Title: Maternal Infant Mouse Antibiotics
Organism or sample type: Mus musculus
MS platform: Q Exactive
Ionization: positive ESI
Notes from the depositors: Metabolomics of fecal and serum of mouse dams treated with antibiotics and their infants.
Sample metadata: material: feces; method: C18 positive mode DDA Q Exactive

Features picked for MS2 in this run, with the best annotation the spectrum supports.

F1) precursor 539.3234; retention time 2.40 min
(129.139,100)(C7H17N2+) (191.071,88)(C11H11O3+) (147.044,83)(C9H7O2+) (112.112,75)(C7H14N+) (248.129,52)(C14H18NO3+) (319.202,26)(C18H27N2O3+) (204.102,25)(C12H14NO2+) (539.324,24)(C30H43N4O5+ (precursor)) (151.076,22)(C9H11O2+) (155.118,21)(C8H15N2O+) (247.145,19)(C14H19N2O2+) (98.097,15)(C6H12N+) (375.239,12)(C20H31N4O3+) (84.081,11)(C5H10N+) (275.176,9)(C16H23N2O2+) (192.074,9) (214.192,8)(C11H24N3O+) (249.132,7) (130.142,7) (393.287,6)(C21H37N4O3+) (100.076,6)(C5H10NO+) (148.048,5) (320.206,5) (113.116,5) (360.228,5)(C20H30N3O3+) (205.106,4) (58.066,4) (72.081,4) (301.155,4) (229.203,4) (376.242,3) (163.076,3) (361.232,3) (156.121,3) (119.049,3)
Call: Ion C30H43N4O5+, likely [M+H]+ of C30H42N4O5; structure open. Estimated probability 0.97.
Ranked candidates for C30H42N4O5 [M+H]+: COc1ccc(C=CC(=O)N2CCCCNCCCNC(c3ccc(O)cc3)CC(=O)NCCC2)cc1OC (in silico): 13% | not listed: 87%

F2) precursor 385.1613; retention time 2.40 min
(206.082,100)(C11H12NO3+) (188.071,27)(C11H10NO2+) (160.076,25)(C10H10NO+) (207.085,11) (130.065,7)(C9H8N+) (146.060,6)(C9H8NO+) (118.065,6)(C8H8N+) (189.074,4) (85.029,3) (161.080,3) (207.066,3)
Call: Ion C17H25N2O8+, likely [M+NH4]+ of C17H21NO8; structure open. Class: Indoles and derivatives. Estimated probability 0.99.
Ranked candidates for C17H21NO8 [M+NH4]+: O=C(O)C(Cc1c[nH]c2ccccc12)OC1OC(CO)C(O)C(O)C1O (in silico): 12% | not listed: 88%

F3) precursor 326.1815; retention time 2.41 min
(85.029,100)(C4H5O2+) (145.050,50)(C6H9O4+) (127.039,32)(C6H7O3+) (97.029,23)(C5H5O2+) (83.086,16)(C6H11+) (101.096,11)(C6H13O+) (73.029,8)(C3H5O2+) (109.029,8)(C6H5O2+) (86.032,8) (91.039,7)(C3H7O3+) (61.029,7)(C2H5O2+) (69.034,6)(C4H5O+) (163.060,6)(C6H11O5+) (99.044,5)(C5H7O2+) (55.055,5)(C4H7+) (81.034,3) (151.081,3) (146.053,3) (244.300,3) (155.813,3) (55.018,3) (95.010,3) (55.908,3) (57.034,2)
Call: Ion C13H28NO8+, likely [M+NH4]+ of C13H24O8; structure open. Class: Fatty Acyls. Estimated probability 0.96.

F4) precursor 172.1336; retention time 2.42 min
(100.112,100)(C6H14N+) (109.101,84)(C8H13+) (111.081,61)(C7H11O+) (154.123,56)(C9H16NO+) (67.055,49)(C5H7+) (125.096,40)(C8H13O+) (95.086,38)(C7H11+) (83.086,28)(C6H11+) (93.070,27)(C7H9+) (69.070,26)(C5H9+) (172.133,26)(C9H18NO2+ (precursor)) (71.050,23)(C4H7O+) (56.050,23)(C3H6N+) (148.977,21) (81.070,19)(C6H9+) (128.143,19)(C8H18N+) (55.055,19)(C4H7+) (130.967,16) (84.960,15) (107.086,15)(C8H11+) (97.065,14)(C6H9O+) (72.045,13)(C3H6NO+) (137.096,13)(C9H13O+) (155.107,13)(C9H15O2+) (89.071,13) (142.147,12) (85.065,11)(C5H9O+) (153.091,11) (86.097,8)(C5H12N+) (109.065,7)(C7H9O+) (139.076,7) (112.084,6) (111.044,6) (119.086,6)(C9H11+) (79.054,6)(C6H7+) (101.115,6)
Call: Composition C9H18NO2+; not identified further. Estimated probability 0.97.

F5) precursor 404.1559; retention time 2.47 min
(193.086,100)(C11H13O3+) (91.054,73)(C7H7+) (211.097,16)(C11H15O4+) (194.089,13) (137.060,11)(C8H9O2+) (141.018,8)(C6H5O4+) (92.058,5) (57.034,3) (121.028,2) (85.029,2)
Call: Ion C17H26NO10+, likely [M+NH4]+ of C17H22O10; structure open. Class: Organooxygen compounds. Estimated probability 0.99.
Ranked candidates for C17H22O10 [M+NH4]+: O=C(Cc1ccccc1)OCC(CO)OC1OC(C(=O)O)C(O)C(O)C1O (in silico): 7% | O=C(Cc1ccccc1)OCC(O)COC1OC(C(=O)O)C(O)C(O)C1O (in silico): 4% | not listed: 89%

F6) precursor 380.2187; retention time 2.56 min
(187.144,100)(C9H19N2O2+) (215.139,16)(C10H19N2O3+) (86.097,15)(C5H12N+) (101.071,14)(C4H9N2O+) (188.148,8) (74.060,7)(C3H8NO+) (166.087,6)(C9H12NO2+) (143.118,5)(C7H15N2O+) (120.081,4)(C8H10N+) (142.123,4) (58.066,3) (84.045,3) (169.134,2)
Call: Ion C19H30N3O5+, likely [M+H]+ of C19H29N3O5; structure open. Class: Polypeptides. Estimated probability 0.99.
Ranked candidates for C19H29N3O5 [M+H]+: Thr-Ile-Phe, CCC(C)C(NC(=O)C(N)C(C)O)C(=O)NC(Cc1ccccc1)C(=O)O: 44% | Thr-Leu-Phe, CC(C)CC(NC(=O)C(N)C(C)O)C(=O)NC(Cc1ccccc1)C(=O)O: 7% | not listed: 49%

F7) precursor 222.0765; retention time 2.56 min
(162.055,100)(C9H8NO2+) (163.058,10) (190.050,9)(C10H8NO3+) (58.066,6)(C3H8N+) (119.049,6)(C8H7O+) (178.123,6) (222.076,3)(C11H12NO4+ (precursor)) (165.055,2) (91.054,2)
Call: Ion C11H12NO4+, likely [M+H]+ of C11H11NO4; structure open. Estimated probability 0.95.
Ranked candidates for C11H11NO4 [M+H]+: Methyl 5-hydroxyoxindole-3-acetate, COC(=O)CC1C(=O)Nc2ccc(O)cc21: 12% | not listed: 88%

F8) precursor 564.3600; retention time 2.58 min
(89.060,100)(C4H9O2+ from *CCOCCO) (133.086,59)(C6H13O3+ from *CCOCCOCCO) (87.044,12)(C4H7O2+) (177.113,7)(C8H17O4+ from *CCOCCOCCOCCO) (90.063,5) (471.812,4) (475.371,4) (545.956,3) (294.057,3) (397.275,3) (380.386,3) (470.555,3) (425.022,3) (293.080,3) (96.957,3) (144.189,3) (51.948,3) (137.912,3) (211.243,3) (99.033,3) (86.910,3) (366.652,3) (107.070,3) (59.993,3) (86.893,2) (110.019,2) (87.074,2) (50.052,2)
Call: dodecaethylene glycol, OCCOCCOCCOCCOCCOCCOCCOCCOCCOCCOCCOCCO; C24H50O13, [M+NH4]+. No standard was run. Class: Organooxygen compounds. Estimated probability 0.93.
Ranked candidates for C24H50O13 [M+NH4]+: dodecaethylene glycol, OCCOCCOCCOCCOCCOCCOCCOCCOCCOCCOCCOCCO: 93% | not listed: 7%

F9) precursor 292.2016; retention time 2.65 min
(204.102,100)(C12H14NO2+) (292.202,46)(C16H26N3O2+ (precursor)) (72.081,41)(C4H10N+) (147.044,30)(C9H7O2+) (275.176,24)(C16H23N2O2+) (205.106,15) (233.129,14) (221.129,10)(C12H17N2O2+) (146.097,6) (276.180,6) (130.065,5) (148.048,5) (112.112,5)(C7H14N+) (228.085,4) (126.022,4) (264.861,3) (82.065,3) (257.042,3) (101.976,3) (114.995,3) (125.060,3)
Call: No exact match. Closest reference: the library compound, NCCCCNCCCNC(=O)C=Cc1ccccc1 ([M+H]+ 276.2070), shifted by +15.9949 (+O). 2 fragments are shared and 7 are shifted. So [M+H]+ of C16H25N3O2. Most simply an extra oxygen (hydroxylated or oxidized form), position undetermined. The scaffold is a hypothesis.

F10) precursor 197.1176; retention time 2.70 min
(197.117,100)(C11H17O3+ (precursor)) (179.107,81)(C11H15O2+) (135.117,51)(C10H15+) (107.086,35)(C8H11+) (133.101,34)(C10H13+) (161.096,23)(C11H13O+) (180.110,11) (93.070,10)(C7H9+) (136.121,6) (137.096,6)(C9H13O+) (58.066,5) (119.086,5)(C9H11+) (151.112,5)(C10H15O+) (95.086,4)(C7H11+) (109.101,4)(C8H13+) (105.070,4)(C8H9+) (121.065,4)(C8H9O+) (123.081,4)(C8H11O+) (79.054,3)(C6H7+) (162.099,3) (134.105,3) (139.076,3) (69.045,3) (180.088,3) (108.089,3) (137.060,3)(C8H9O2+) (91.054,2)(C7H7+) (95.049,2)(C6H7O+) (153.138,2) (73.029,2) (181.086,2) (59.074,2) (62.982,2) (174.986,2) (123.044,2)(C7H7O2+) (84.081,2)
Call: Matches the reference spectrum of Loliolide. Formula C11H16O3, ion [M+H]+, structure CC1(C)CC(O)CC2(C)OC(=O)C=C12.

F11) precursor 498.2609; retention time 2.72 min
(177.055,100)(C10H9O3+) (234.113,71)(C13H16NO3+) (322.213,40)(C17H28N3O3+) (145.029,28)(C9H5O2+) (72.081,17) (235.116,10) (498.259,10)(C27H36N3O6+ (precursor)) (178.058,10) (323.217,10) (305.186,10)(C17H25N2O3+) (251.140,7) (151.039,5) (158.964,4) (226.952,4) (304.202,4) (248.128,3) (233.129,3) (321.000,3) (491.260,3) (380.705,3) (146.032,3) (90.977,3) (121.845,3) (117.034,3) (194.834,3) (134.012,3) (123.854,2) (160.135,2) (57.969,2)
Call: Tentative: Di-feruloyl-spermidine (C27H35N3O6, [M+H]+), COc1cc(C=CC(=O)NCCCCNCCCNC(=O)C=Cc2ccc(O)c(OC)c2)ccc1O, or a close isomer. (Phenols)

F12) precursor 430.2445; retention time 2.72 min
(216.124,100)(C10H18NO4+) (123.117,26)(C9H15+) (159.066,26)(C7H11O4+) (430.244,15)(C21H36NO8+ (precursor)) (115.039,13)(C5H7O3+) (81.070,11)(C6H9+) (217.127,10) (102.092,9)(C5H12NO+) (84.081,8)(C5H10N+) (99.044,6)(C5H7O2+) (90.977,5) (158.964,4) (176.092,4)(C7H14NO4+) (226.952,3) (242.139,2) (124.120,2) (160.069,2)
Call: Ion C21H36NO8+, likely [M+H]+ of C21H35NO8; structure open. Class: Carboxylic acids and derivatives. Estimated probability 0.98.
Ranked candidates for C21H35NO8 [M+H]+: COC(=O)CCC(=O)OCCN1C(C)(C)CC(OC(=O)CCC(=O)OC)CC1(C)C: 58% | not listed: 42%

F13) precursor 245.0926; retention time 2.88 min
(170.060,100)(C11H8NO+) (169.086,63) (109.065,43)(C7H9O+) (193.123,24) (123.081,14) (135.081,12)(C9H11O+) (211.133,12) (183.138,9) (123.117,8) (171.064,8) (121.101,7) (81.070,7)(C6H9+) (124.087,7) (167.107,7) (111.044,7)(C6H7O2+) (127.076,6) (107.086,6) (111.081,5) (165.128,5) (175.112,5) (95.086,4) (101.060,4)(C5H9O2+) (198.186,4) (229.107,4) (149.096,4) (113.060,4) (147.117,4) (229.144,4) (64.978,4) (133.102,3) (85.065,3) (171.103,3) (101.121,3) (130.066,3) (86.097,3) (165.091,3)
Call: Ion C13H13N2O3+, likely [M+H]+ of C13H12N2O3; structure open. Class: Carboxylic acids and derivatives. Estimated probability 0.95.
Ranked candidates for C13H12N2O3 [M+H]+: Indolyl-3-acryloylglycine, O=C(O)CNC(=O)C=Cc1c[nH]c2ccccc12: 18% | 2-[3-(1H-indol-2-yl)prop-2-enoylamino]acetic acid, O=C(O)CNC(=O)C=Cc1cc2ccccc2[nH]1: 17% | not listed: 65%

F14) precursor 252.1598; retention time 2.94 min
(135.117,100)(C10H15+) (149.133,80)(C11H17+) (177.128,74)(C12H17O+) (252.160,73)(C14H22NO3+ (precursor)) (76.040,62)(C2H6NO2+) (93.070,53)(C7H9+) (133.102,43)(C10H13+) (107.086,31)(C8H11+) (79.055,25)(C6H7+) (197.117,15)(C11H17O3+) (159.117,15)(C12H15+) (206.154,14)(C13H20NO+) (67.055,13)(C5H7+) (121.102,12)(C9H13+) (135.081,12)(C9H11O+) (150.136,10) (153.091,9)(C9H13O2+) (123.081,9)(C8H11O+) (125.060,9)(C7H9O2+) (59.050,8)(C3H7O+) (179.070,8)(C10H11O3+) (107.049,8)(C7H7O+) (115.076,8)(C6H11O2+) (216.189,8) (95.086,8)(C7H11+) (83.050,8)(C5H7O+) (105.070,7)(C8H9+) (91.054,7)(C7H7+) (109.102,7)(C8H13+) (81.070,7)(C6H9+) (157.940,7) (62.062,6)
Call: Composition C14H22NO3+; not identified further. Estimated probability 0.99.

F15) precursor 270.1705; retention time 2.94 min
(76.040,100)(C2H6NO2+) (135.117,64)(C10H15+) (177.128,49)(C12H17O+) (149.133,48)(C11H17+) (133.101,32)(C10H13+) (93.070,31)(C7H9+) (153.128,28)(C10H17O+) (107.086,27)(C8H11+) (252.160,25)(C14H22NO3+) (270.170,20)(C14H24NO4+ (precursor)) (79.055,15)(C6H7+) (206.154,12)(C13H20NO+) (81.070,11)(C6H9+) (159.117,11)(C12H15+) (151.112,11)(C10H15O+) (97.065,10)(C6H9O+) (118.050,8)(C4H8NO3+) (95.086,8)(C7H11+) (121.101,7)(C9H13+) (136.120,7) (195.138,6)(C12H19O2+) (83.049,6)(C5H7O+) (131.086,6)(C10H11+) (178.131,6) (91.054,5)(C7H7+) (150.136,5) (57.070,5)(C4H9+) (67.055,4)(C5H7+) (135.081,4)(C9H11O+) (117.070,4)(C9H9+) (253.163,4) (107.049,4) (119.086,4) (69.070,4) (134.105,4) (182.081,3)
Call: Ion C14H24NO4+, likely [M+H]+ of C14H23NO4; structure open. Class: Carboxylic acids and derivatives. Estimated probability 0.71.
Ranked candidates for C14H23NO4 [M+H]+: CCCCCC1C(=O)CCC1CC(=O)NCC(=O)O (in silico): 12% | not listed: 88%

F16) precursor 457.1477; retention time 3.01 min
(177.055,100)(C10H9O3+) (145.029,25)(C9H5O2+) (265.155,21) (281.150,20) (457.147,10)(C22H26NaO9+ (precursor)) (178.058,10) (72.081,9) (89.107,9) (266.159,7) (147.044,6)(C9H7O2+) (173.912,6) (170.843,5) (225.068,5) (385.311,5) (394.374,5) (386.865,5) (178.893,5) (225.815,5) (151.076,5)(C9H11O2+) (238.827,5) (233.041,5) (69.948,5) (99.981,5) (66.894,4)
Call: Ion C22H26NaO9+, likely [M+Na]+ of C22H26O9; structure open. This ion alone may not settle the call. Estimated probability 0.93.

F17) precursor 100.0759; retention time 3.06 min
(100.076,100)(C5H10NO+ (precursor)) (55.055,80)(C4H7+) (57.070,73)(C4H9+) (83.049,60)(C5H7O+) (59.061,5) (72.081,5)(C4H10N+) (58.074,4) (56.058,4) (84.053,3) (56.050,3) (82.065,3) (60.045,2) (56.965,2)
Call: Composition C5H10NO+; not identified further. Estimated probability 1.00.

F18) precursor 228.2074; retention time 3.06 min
(72.081,100)(C4H10N+) (183.149,41)(C10H19N2O+) (156.139,41)(C9H18NO+) (73.085,6) (184.153,5) (157.142,3) (57.070,2)
Call: Composition C12H26N3O+; not identified further. Estimated probability 0.92.
